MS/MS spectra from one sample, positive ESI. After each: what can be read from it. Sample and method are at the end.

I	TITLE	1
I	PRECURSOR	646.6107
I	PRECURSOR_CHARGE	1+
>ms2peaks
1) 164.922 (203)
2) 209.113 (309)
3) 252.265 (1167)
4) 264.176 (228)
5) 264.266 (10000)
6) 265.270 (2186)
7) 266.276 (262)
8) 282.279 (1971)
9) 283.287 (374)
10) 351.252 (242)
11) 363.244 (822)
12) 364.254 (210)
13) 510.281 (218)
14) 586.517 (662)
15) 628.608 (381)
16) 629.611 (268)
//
Head-group and chain ions give ceramide: Cer 18:1;O2/24:2, C42H79NO3, [M+H]+. Observed at 570 s.
Peak assignments: 252.265 C17H34N+ | 264.266 C18H34N+ | 282.279 C18H36NO+

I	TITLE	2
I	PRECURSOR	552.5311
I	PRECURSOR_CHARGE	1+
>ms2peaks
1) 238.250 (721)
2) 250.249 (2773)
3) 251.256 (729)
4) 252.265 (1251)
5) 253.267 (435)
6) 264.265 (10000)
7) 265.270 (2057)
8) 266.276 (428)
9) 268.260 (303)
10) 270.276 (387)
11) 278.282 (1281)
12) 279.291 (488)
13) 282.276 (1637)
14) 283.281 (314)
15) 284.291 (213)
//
Level 3: Cer 18:1;O2/17:0 | C35H69NO3 | [M+H]+. Observed at 580 s.
Peak assignments: 238.250 C16H32N+ | 252.265 C17H34N+ | 264.265 C18H34N+ | 278.282 C19H36N+ | 282.276 C18H36NO+

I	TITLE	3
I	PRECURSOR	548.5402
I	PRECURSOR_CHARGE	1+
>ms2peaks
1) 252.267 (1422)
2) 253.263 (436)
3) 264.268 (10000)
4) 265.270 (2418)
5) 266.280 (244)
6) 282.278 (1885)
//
[M+H-H2O]+ of Cer 18:1;O2/18:0, C36H71NO3 (rule-based lipid annotation). Observed at 598 s.
Peak assignments: 252.267 C17H34N+ | 264.268 C18H34N+ | 282.278 C18H36NO+

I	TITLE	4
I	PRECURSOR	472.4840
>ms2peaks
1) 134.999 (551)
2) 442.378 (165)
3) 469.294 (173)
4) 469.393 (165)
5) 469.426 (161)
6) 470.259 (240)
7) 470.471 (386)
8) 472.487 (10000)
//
No confident match or formula. Observed at 600 s.

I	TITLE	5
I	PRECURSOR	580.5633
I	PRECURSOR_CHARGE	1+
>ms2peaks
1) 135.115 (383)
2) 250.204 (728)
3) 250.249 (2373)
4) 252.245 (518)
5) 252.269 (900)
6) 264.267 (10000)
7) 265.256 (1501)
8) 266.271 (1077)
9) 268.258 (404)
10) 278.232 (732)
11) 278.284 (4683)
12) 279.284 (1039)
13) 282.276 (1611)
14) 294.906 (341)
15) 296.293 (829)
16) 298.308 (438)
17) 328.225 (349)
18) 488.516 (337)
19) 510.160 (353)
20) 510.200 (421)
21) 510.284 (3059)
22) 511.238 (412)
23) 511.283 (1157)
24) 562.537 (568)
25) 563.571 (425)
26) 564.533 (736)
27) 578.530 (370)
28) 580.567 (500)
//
[M+H]+ of Cer 37:1;O2, C37H73NO3 (rule-based lipid annotation). Observed at 618 s.
Peak assignments: 252.269 C17H34N+ | 264.267 C18H34N+ | 278.284 C19H36N+ | 282.276 C18H36NO+ | 296.293 C19H38NO+ | 298.308 C19H40NO+ | 564.533 C36H70NO3+ loss of CH4 | 580.567 C37H74NO3+ (precursor)

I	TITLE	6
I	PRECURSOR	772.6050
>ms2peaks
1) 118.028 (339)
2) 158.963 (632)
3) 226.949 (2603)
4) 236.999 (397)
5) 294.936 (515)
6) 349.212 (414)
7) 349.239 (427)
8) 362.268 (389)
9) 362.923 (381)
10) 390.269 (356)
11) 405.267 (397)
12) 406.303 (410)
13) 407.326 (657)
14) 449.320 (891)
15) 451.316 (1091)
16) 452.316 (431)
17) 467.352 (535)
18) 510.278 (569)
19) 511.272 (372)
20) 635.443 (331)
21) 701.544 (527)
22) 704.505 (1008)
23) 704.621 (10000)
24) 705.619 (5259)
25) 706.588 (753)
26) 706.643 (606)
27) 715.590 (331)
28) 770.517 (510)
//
Not annotated. Observed at 629 s.

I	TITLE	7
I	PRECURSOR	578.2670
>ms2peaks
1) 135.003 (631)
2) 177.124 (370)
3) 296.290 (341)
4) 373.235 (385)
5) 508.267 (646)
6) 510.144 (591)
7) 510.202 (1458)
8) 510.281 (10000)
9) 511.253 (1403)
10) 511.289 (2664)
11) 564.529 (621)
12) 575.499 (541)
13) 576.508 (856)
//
No confident match or formula. Observed at 682 s.

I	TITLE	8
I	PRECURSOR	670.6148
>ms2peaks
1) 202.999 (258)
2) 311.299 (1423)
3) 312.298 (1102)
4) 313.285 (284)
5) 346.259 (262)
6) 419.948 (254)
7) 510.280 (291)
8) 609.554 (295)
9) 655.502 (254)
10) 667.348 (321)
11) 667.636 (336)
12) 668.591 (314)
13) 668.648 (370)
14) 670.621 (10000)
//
No annotation. Observed at 684 s.

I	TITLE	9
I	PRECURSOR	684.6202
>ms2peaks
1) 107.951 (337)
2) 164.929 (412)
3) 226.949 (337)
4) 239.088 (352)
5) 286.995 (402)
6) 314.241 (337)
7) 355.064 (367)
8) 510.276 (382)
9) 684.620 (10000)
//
Not annotated. Observed at 716 s.

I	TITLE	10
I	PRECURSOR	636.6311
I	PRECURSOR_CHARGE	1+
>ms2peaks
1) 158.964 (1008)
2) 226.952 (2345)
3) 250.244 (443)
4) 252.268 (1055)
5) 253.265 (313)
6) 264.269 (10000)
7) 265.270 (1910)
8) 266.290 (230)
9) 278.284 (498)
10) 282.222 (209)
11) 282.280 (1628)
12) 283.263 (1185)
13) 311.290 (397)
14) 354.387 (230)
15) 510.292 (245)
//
C41H82NO3+; most likely C41H81NO3 as [M+H]+. No structure assigned. Likely class: Sphingolipids. Observed at 730 s.
Peak assignments: 252.268 C17H34N+ | 264.269 C18H34N+ | 278.284 C19H36N+ | 282.280 C18H36NO+ | 283.263 C18H35O2+

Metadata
Source given for the study: animalia
Acquired on: maXis
Preparation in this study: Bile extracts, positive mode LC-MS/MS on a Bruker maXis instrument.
Material: bile
Method: positive mode LC-MS/MS, maXis
Study: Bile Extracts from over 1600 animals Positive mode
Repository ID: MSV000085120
